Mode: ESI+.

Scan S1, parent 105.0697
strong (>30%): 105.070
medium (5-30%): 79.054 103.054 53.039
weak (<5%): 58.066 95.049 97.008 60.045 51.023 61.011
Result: Ion formula C8H9+; adduct and structure open. Retention 244 s.
Peak formulas, by exact mass: 105.070 C8H9+ precursor; 79.054 C6H7+; 53.039 C4H5+

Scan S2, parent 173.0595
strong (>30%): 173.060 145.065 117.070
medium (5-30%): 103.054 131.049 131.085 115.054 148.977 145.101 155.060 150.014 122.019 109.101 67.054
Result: Ion formula C11H9O2+; adduct and structure open. Retention 246 s.
Peak formulas, by exact mass: 173.060 C11H9O2+ precursor; 145.065 C10H9O+; 131.049 C9H7O+; 117.070 C9H9+; 115.054 C9H7+; 103.054 C8H7+

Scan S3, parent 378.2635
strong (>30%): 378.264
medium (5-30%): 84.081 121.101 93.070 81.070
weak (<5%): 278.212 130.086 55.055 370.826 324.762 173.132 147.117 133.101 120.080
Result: Ion formula C22H36NO4+; adduct and structure open. Retention 247 s.
Peak formulas, by exact mass: 378.264 C22H36NO4+ precursor; 278.212 C17H28NO2+; 173.132 C13H17+; 147.117 C11H15+; 133.101 C10H13+; 130.086 C6H12NO2+; 121.101 C9H13+; 120.080 C8H10N+; 93.070 C7H9+; 84.081 C5H10N+; 81.070 C6H9+; 55.055 C4H7+

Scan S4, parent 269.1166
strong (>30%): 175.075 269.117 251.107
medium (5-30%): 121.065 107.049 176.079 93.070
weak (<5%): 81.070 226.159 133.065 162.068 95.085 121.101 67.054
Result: Ion formula C17H17O3+; adduct and structure open. Retention 247 s.
Peak formulas, by exact mass: 269.117 C17H17O3+ precursor; 251.107 C17H15O2+; 175.075 C11H11O2+; 121.065 C8H9O+; 107.049 C7H7O+; 93.070 C7H9+

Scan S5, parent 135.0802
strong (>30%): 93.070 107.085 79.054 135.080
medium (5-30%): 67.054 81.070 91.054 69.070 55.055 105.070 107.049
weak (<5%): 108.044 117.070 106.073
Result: Ion formula C9H11O+; adduct and structure open. Retention 249 s.
Peak formulas, by exact mass: 135.080 C9H11O+ precursor; 117.070 C9H9+; 107.085 C8H11+; 107.049 C7H7O+; 105.070 C8H9+; 93.070 C7H9+; 91.054 C7H7+; 81.070 C6H9+; 79.054 C6H7+; 69.070 C5H9+; 67.054 C5H7+; 55.055 C4H7+

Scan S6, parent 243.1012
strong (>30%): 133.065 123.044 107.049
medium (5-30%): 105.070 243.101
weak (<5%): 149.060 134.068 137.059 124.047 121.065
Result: C15H14O3, seen as [M+H]+. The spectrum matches Equol, Oc1ccc(C2COc3cc(O)ccc3C2)cc1 (MSI level 2). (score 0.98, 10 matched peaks). Retention 251 s.
Peak formulas, by exact mass: 243.101 C15H15O3+ precursor; 149.060 C9H9O2+ (*C1COc2cc(O)ccc2C1); 137.059 C8H9O2+; 133.065 C9H9O+; 123.044 C7H7O2+; 121.065 C8H9O+; 107.049 C7H7O+ hydroxybenzyl; 105.070 C8H9+

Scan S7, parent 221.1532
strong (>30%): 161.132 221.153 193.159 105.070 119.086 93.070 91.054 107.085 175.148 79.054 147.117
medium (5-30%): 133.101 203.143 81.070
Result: Ion formula C14H21O2+; adduct and structure open. Retention 252 s.
Peak formulas, by exact mass: 221.153 C14H21O2+ precursor; 203.143 C14H19O+; 193.159 C13H21O+; 175.148 C13H19+; 161.132 C12H17+; 147.117 C11H15+; 133.101 C10H13+; 119.086 C9H11+; 107.085 C8H11+; 105.070 C8H9+; 93.070 C7H9+; 91.054 C7H7+; 81.070 C6H9+; 79.054 C6H7+

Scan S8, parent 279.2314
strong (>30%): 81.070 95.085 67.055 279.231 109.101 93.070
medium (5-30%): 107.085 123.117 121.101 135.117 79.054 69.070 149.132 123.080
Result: Ion formula C18H31O2+; adduct and structure open. Retention 253 s.
Peak formulas, by exact mass: 279.231 C18H31O2+ precursor; 149.132 C11H17+; 135.117 C10H15+; 123.117 C9H15+; 123.080 C8H11O+; 121.101 C9H13+; 109.101 C8H13+; 107.085 C8H11+; 95.085 C7H11+; 93.070 C7H9+; 81.070 C6H9+; 79.054 C6H7+; 69.070 C5H9+; 67.055 C5H7+

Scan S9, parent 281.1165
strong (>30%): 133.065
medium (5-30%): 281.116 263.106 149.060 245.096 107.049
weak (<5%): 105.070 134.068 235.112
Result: Ion formula C18H17O3+; adduct and structure open. Retention 254 s.
Peak formulas, by exact mass: 281.116 C18H17O3+ precursor; 263.106 C18H15O2+; 245.096 C18H13O+; 149.060 C9H9O2+; 133.065 C9H9O+; 107.049 C7H7O+
Ranked candidates for C18H18O4 [M+H-H2O]+: Enterolactone, O=C1OCC(Cc2cccc(O)c2)C1Cc1cccc(O)c1 0.30; not listed 0.70

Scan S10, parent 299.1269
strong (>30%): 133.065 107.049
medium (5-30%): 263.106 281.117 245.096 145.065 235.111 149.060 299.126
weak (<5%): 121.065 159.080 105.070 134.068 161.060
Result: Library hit: Enterolactone; C18H18O4; [M+H]+; O1CC(Cc2cccc(O)c2)C(Cc2cccc(O)c2)C1=O. Retention 255 s.
Peak formulas, by exact mass: 299.126 C18H19O4+ precursor; 281.117 C18H17O3+; 263.106 C18H15O2+; 245.096 C18H13O+; 235.111 C17H15O+; 161.060 C10H9O2+; 159.080 C11H11O+; 149.060 C9H9O2+; 145.065 C10H9O+; 133.065 C9H9O+; 121.065 C8H9O+; 107.049 C7H7O+ (*Cc1cccc(O)c1); 105.070 C8H9+

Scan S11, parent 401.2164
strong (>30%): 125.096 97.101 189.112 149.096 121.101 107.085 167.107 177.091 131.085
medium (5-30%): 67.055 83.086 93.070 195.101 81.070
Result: C20H33O8+; most likely C20H32O8 as [M+H]+. No structure assigned. Retention 255 s.
Peak formulas, by exact mass: 195.101 C11H15O3+; 189.112 C9H17O4+; 177.091 C11H13O2+; 167.107 C10H15O2+; 149.096 C10H13O+; 131.085 C10H11+; 125.096 C8H13O+; 121.101 C9H13+; 107.085 C8H11+; 97.101 C7H13+; 93.070 C7H9+; 83.086 C6H11+; 81.070 C6H9+; 67.055 C5H7+

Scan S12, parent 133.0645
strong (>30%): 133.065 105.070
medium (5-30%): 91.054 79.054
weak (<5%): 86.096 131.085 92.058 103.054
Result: Ion formula C9H9O+; adduct and structure open. Retention 256 s.
Peak formulas, by exact mass: 133.065 C9H9O+ precursor; 105.070 C8H9+; 91.054 C7H7+; 79.054 C6H7+

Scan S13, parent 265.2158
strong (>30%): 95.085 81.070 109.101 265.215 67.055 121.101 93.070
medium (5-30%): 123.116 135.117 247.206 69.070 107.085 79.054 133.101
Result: Ion formula C17H29O2+; adduct and structure open. Retention 257 s.
Peak formulas, by exact mass: 265.215 C17H29O2+ precursor; 247.206 C17H27O+; 135.117 C10H15+; 133.101 C10H13+; 123.116 C9H15+; 121.101 C9H13+; 109.101 C8H13+; 107.085 C8H11+; 95.085 C7H11+; 93.070 C7H9+; 81.070 C6H9+; 79.054 C6H7+; 69.070 C5H9+; 67.055 C5H7+

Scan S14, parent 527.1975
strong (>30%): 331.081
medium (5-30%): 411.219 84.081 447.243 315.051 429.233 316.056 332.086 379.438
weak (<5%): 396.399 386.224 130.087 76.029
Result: No annotation. Retention 260 s.

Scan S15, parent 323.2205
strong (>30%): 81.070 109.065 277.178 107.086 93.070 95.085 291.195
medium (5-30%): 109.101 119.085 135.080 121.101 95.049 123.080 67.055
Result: Ion formula C19H31O4+; adduct and structure open. Retention 260 s.
Peak formulas, by exact mass: 291.195 C18H27O3+; 135.080 C9H11O+; 123.080 C8H11O+; 121.101 C9H13+; 119.085 C9H11+; 109.101 C8H13+; 109.065 C7H9O+; 107.086 C8H11+; 95.085 C7H11+; 95.049 C6H7O+; 93.070 C7H9+; 81.070 C6H9+; 67.055 C5H7+

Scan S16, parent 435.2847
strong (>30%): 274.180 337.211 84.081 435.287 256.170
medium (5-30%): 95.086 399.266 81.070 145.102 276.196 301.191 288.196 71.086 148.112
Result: Best formula C24H38N2O5 as [M+H]+; not identified further. Retention 264 s.
Peak formulas, by exact mass: 435.287 C24H39N2O5+ precursor; 337.211 C18H29N2O4+; 301.191 C18H25N2O2+; 288.196 C18H26NO2+; 276.196 C17H26NO2+; 274.180 C17H24NO2+; 256.170 C17H22NO+; 148.112 C10H14N+; 145.102 C11H13+; 95.086 C7H11+; 84.081 C5H10N+; 81.070 C6H9+; 71.086 C5H11+

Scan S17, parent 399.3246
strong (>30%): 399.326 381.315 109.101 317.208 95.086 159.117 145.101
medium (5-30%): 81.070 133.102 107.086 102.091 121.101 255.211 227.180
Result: Ion formula C27H43O2+; adduct and structure open. Class: Steroids and steroid derivatives. Retention 265 s.
Peak formulas, by exact mass: 399.326 C27H43O2+ precursor; 381.315 C27H41O+; 255.211 C19H27+; 227.180 C17H23+; 159.117 C12H15+; 145.101 C11H13+; 133.102 C10H13+; 121.101 C9H13+; 109.101 C8H13+; 107.086 C8H11+; 95.086 C7H11+; 81.070 C6H9+
Ranked candidates for C27H44O3 [M+H-H2O]+: Secalciferol, C=C1CCC(O)CC1=CC=C1CCCC2(C)C1CCC2C(C)CCC(O)C(C)(C)O 0.11; not listed 0.89

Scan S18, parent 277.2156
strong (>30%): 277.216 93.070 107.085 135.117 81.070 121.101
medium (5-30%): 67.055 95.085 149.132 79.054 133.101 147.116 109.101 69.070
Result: Ion formula C18H29O2+; adduct and structure open. Retention 265 s.
Peak formulas, by exact mass: 277.216 C18H29O2+ precursor; 149.132 C11H17+; 147.116 C11H15+; 135.117 C10H15+; 133.101 C10H13+; 121.101 C9H13+; 109.101 C8H13+; 107.085 C8H11+; 95.085 C7H11+; 93.070 C7H9+; 81.070 C6H9+; 79.054 C6H7+; 69.070 C5H9+; 67.055 C5H7+

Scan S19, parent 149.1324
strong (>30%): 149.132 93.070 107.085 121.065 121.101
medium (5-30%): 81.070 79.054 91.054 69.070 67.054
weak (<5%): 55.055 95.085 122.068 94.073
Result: Ion formula C11H17+; adduct and structure open. Retention 265 s.
Peak formulas, by exact mass: 149.132 C11H17+ precursor; 121.101 C9H13+; 107.085 C8H11+; 95.085 C7H11+; 93.070 C7H9+; 91.054 C7H7+; 81.070 C6H9+; 79.054 C6H7+; 69.070 C5H9+; 67.054 C5H7+; 55.055 C4H7+

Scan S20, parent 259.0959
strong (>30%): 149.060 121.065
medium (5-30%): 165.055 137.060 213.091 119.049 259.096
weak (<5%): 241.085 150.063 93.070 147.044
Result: O-Desmethylangolensin, CC(C(=O)c1ccc(O)cc1O)c1ccc(O)cc1; C15H14O4, [M+H]+. No standard was run. Retention 266 s.
Peak formulas, by exact mass: 259.096 C15H15O4+ precursor; 213.091 C14H13O2+; 165.055 C9H9O3+ (*C(C)C(=O)c1ccc(O)cc1O); 149.060 C9H9O2+ (*C(=O)C(C)c1ccc(O)cc1); 137.060 C8H9O2+; 121.065 C8H9O+ (*C(C)c1ccc(O)cc1); 119.049 C8H7O+
Ranked candidates for C15H14O4 [M+H]+: O-Desmethylangolensin, CC(C(=O)c1ccc(O)cc1O)c1ccc(O)cc1 0.97; not listed 0.03

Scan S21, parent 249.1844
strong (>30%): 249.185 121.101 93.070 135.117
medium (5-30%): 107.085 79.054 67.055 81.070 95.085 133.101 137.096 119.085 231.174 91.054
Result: Ion formula C16H25O2+; adduct and structure open. Retention 266 s.
Peak formulas, by exact mass: 249.185 C16H25O2+ precursor; 231.174 C16H23O+; 137.096 C9H13O+; 135.117 C10H15+; 133.101 C10H13+; 121.101 C9H13+; 119.085 C9H11+; 107.085 C8H11+; 95.085 C7H11+; 93.070 C7H9+; 91.054 C7H7+; 81.070 C6H9+; 79.054 C6H7+; 67.055 C5H7+

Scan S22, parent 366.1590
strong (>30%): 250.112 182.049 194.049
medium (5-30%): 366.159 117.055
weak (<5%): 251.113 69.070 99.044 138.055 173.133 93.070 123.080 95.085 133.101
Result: C16H24N5O3S+; most likely C16H23N5O3S as [M+H]+. No structure assigned. Retention 267 s.
Peak formulas, by exact mass: 366.159 C16H24N5O3S+ precursor; 250.112 C11H16N5S+; 194.049 C7H8N5S+; 182.049 C6H8N5S+; 117.055 C5H9O3+
Ranked candidates for C16H23N5O3S [M+H]+: CSc1nc(NCC=C(C)C)c2ncn(C3CC(O)C(CO)O3)c2n1 (in silico) 0.19; not listed 0.81

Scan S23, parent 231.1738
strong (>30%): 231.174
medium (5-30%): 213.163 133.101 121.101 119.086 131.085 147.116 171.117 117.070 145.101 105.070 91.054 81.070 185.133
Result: Ion formula C16H23O+; adduct and structure open. Retention 267 s.
Peak formulas, by exact mass: 231.174 C16H23O+ precursor; 213.163 C16H21+; 185.133 C14H17+; 171.117 C13H15+; 147.116 C11H15+; 145.101 C11H13+; 133.101 C10H13+; 131.085 C10H11+; 121.101 C9H13+; 119.086 C9H11+; 117.070 C9H9+; 105.070 C8H9+; 91.054 C7H7+; 81.070 C6H9+

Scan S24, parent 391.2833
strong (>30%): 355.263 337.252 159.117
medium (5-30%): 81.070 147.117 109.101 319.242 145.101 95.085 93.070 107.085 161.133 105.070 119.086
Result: C24H39O4+; most likely C24H38O4 as [M+H]+. No structure assigned. Retention 268 s.
Peak formulas, by exact mass: 355.263 C24H35O2+; 337.252 C24H33O+; 319.242 C24H31+; 161.133 C12H17+; 159.117 C12H15+; 147.117 C11H15+; 145.101 C11H13+; 119.086 C9H11+; 109.101 C8H13+; 107.085 C8H11+; 105.070 C8H9+; 95.085 C7H11+; 93.070 C7H9+; 81.070 C6H9+
Ranked candidates for C24H38O4 [M+H]+: 3beta,6beta-Dihydroxychol-4-en-24-oic Acid, CC(CCC(=O)O)C1CCC2C3CC(O)C4=CC(O)CCC4(C)C3CCC12C 0.06; 3beta,7beta-Dihydroxychol-5-en-24-oic Acid, CC(CCC(=O)O)C1CCC2C3C(O)C=C4CC(O)CCC4(C)C3CCC12C 0.06; not listed 0.88

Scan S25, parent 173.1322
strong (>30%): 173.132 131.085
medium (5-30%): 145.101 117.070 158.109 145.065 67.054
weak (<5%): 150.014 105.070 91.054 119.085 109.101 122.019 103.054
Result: Ion formula C13H17+; adduct and structure open. Retention 270 s.
Peak formulas, by exact mass: 173.132 C13H17+ precursor; 158.109 C12H14+•; 145.101 C11H13+; 131.085 C10H11+; 119.085 C9H11+; 117.070 C9H9+; 109.101 C8H13+; 105.070 C8H9+; 103.054 C8H7+; 91.054 C7H7+; 67.054 C5H7+
Ranked candidates: 1,1,6-Trimethyl-1,2-dihydronaphthalene, Cc1ccc2c(c1)C=CCC2(C)C as [M+H]+ 0.19; 4,6,7-trimethyl-1,2,3,4-tetrahydronaphthalen-1-ol, Cc1cc2c(cc1C)C(O)CCC2C as [M+H-H2O]+ 0.09; 2,2,4,7-tetramethyl-1,3-dihydroinden-1-ol, Cc1ccc(C)c2c1CC(C)(C)C2O as [M+H-H2O]+ 0.05; not listed 0.67

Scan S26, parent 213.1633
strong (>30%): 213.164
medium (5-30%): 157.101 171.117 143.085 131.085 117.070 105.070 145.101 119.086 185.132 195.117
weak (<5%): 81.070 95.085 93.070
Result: The ion is best explained as C16H21+. May be an in-source fragment of S23. Retention 271 s.
Peak formulas, by exact mass: 213.164 C16H21+ precursor; 185.132 C14H17+; 171.117 C13H15+; 157.101 C12H13+; 145.101 C11H13+; 143.085 C11H11+; 131.085 C10H11+; 119.086 C9H11+; 117.070 C9H9+; 105.070 C8H9+; 95.085 C7H11+; 93.070 C7H9+; 81.070 C6H9+

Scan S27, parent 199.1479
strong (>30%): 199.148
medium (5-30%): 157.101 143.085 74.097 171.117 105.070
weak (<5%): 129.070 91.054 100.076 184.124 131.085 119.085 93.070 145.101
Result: Ion formula C15H19+; adduct and structure open. Retention 271 s.
Peak formulas, by exact mass: 199.148 C15H19+ precursor; 184.124 C14H16+•; 171.117 C13H15+; 157.101 C12H13+; 145.101 C11H13+; 143.085 C11H11+; 131.085 C10H11+; 129.070 C10H9+; 119.085 C9H11+; 105.070 C8H9+; 93.070 C7H9+; 91.054 C7H7+

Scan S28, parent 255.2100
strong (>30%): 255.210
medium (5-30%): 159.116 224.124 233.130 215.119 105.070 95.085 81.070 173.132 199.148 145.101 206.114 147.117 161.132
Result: Ion formula C19H27+; adduct and structure open. Retention 272 s.
Peak formulas, by exact mass: 255.210 C19H27+ precursor; 199.148 C15H19+; 173.132 C13H17+; 161.132 C12H17+; 159.116 C12H15+; 147.117 C11H15+; 145.101 C11H13+; 105.070 C8H9+; 95.085 C7H11+; 81.070 C6H9+
Ranked candidates: Androsterone, CC12CCC3C(CCC4CC(O)CCC43C)C1CCC2=O as [M+H-2H2O]+ 0.17; CC12CCCC1C1=CC=C3C=CCCC3(C)C1CC2 as [M+H]+ 0.16; not listed 0.67

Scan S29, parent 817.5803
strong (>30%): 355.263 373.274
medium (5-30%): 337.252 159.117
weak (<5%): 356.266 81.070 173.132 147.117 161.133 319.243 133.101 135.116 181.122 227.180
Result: Ion formula C48H81O10+; adduct and structure open. Class: Steroids and steroid derivatives. Retention 273 s.
Peak formulas, by exact mass: 373.274 C24H37O3+; 355.263 C24H35O2+; 337.252 C24H33O+; 319.243 C24H31+; 173.132 C13H17+; 161.133 C12H17+; 159.117 C12H15+; 147.117 C11H15+; 81.070 C6H9+
Ranked candidates for C24H40O5 [2M+H]+: Muricholic acid, CC(CCC(=O)O)C1CCC2C3C(O)C(O)C4CC(O)CCC4(C)C3CCC12C 0.30; not listed 0.70

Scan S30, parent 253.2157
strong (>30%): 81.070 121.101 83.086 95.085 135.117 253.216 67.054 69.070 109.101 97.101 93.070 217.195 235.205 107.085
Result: Ion formula C16H29O2+; adduct and structure open. Retention 273 s.
Peak formulas, by exact mass: 253.216 C16H29O2+ precursor; 235.205 C16H27O+; 217.195 C16H25+; 135.117 C10H15+; 121.101 C9H13+; 109.101 C8H13+; 107.085 C8H11+; 97.101 C7H13+; 95.085 C7H11+; 93.070 C7H9+; 83.086 C6H11+; 81.070 C6H9+; 69.070 C5H9+; 67.054 C5H7+

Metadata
Organism: Mus musculus
Mass spectrometer: Q Exactive
Study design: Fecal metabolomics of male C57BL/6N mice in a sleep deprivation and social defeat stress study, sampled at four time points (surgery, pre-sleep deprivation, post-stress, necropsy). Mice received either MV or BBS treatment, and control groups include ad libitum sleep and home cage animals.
Material: stool
Latitude and longitude as deposited: 42.06 N, 87.67 W
Treatment: BBS (control)
Time: pre sleep deprivation
Method: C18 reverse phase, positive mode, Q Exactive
Sleep: sleep deprivation
Strain: C57BL/6N
Extract: methanol-water (1:1)
Study: ONR Primary - Stool
